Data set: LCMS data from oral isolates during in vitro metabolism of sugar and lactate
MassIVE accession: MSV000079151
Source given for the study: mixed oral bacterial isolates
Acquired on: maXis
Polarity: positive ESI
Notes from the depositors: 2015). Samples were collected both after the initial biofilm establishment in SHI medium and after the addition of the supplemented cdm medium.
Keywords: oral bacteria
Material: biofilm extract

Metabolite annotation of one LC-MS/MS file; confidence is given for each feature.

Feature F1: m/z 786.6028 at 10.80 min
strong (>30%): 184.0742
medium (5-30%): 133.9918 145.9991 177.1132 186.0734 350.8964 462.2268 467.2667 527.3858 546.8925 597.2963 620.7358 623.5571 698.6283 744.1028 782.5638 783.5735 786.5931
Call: PC 36:2, C44H84NO8P, [M+H]+; phosphatidylcholine by its class-specific fragments.
Assigned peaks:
- 145.9991 C4H5NO3P+
- 462.2268 C21H37NO8P+
- 527.3858 C30H56O5P+
- 786.5931 precursor

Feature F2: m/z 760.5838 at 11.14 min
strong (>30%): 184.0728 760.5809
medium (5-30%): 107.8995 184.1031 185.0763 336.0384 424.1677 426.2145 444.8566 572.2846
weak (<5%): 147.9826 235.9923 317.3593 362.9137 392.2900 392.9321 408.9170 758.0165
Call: Level 3: PC 34:1 | C42H82NO8P | [M+H]+.
Assigned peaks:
- 184.0728 C5H15NO4P+
- 235.9923 C6H7NO7P+
- 760.5809 precursor

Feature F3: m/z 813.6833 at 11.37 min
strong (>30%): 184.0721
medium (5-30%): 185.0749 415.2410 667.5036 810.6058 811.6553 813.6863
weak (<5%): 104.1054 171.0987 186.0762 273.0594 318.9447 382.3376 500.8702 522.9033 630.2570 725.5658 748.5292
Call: Lipid: SM 42:2;O2 (C47H93N2O6P, [M+H]+).
Assigned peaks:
- 104.1054 C5H14NO+
- 184.0721 C5H15NO4P+
- 813.6863 precursor

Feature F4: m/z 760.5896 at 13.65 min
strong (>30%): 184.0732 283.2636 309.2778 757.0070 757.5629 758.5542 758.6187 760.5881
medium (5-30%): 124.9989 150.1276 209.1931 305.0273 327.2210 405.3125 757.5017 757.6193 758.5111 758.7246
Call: Lipid: PC 34:1 (C42H82NO8P, [M+H]+). Sum composition; the individual chains are not resolved.
Assigned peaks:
- 124.9989 C2H6O4P+
- 150.1276 C10H16N+
- 283.2636 C18H35O2+
- 309.2778 C20H37O2+
- 760.5881 precursor
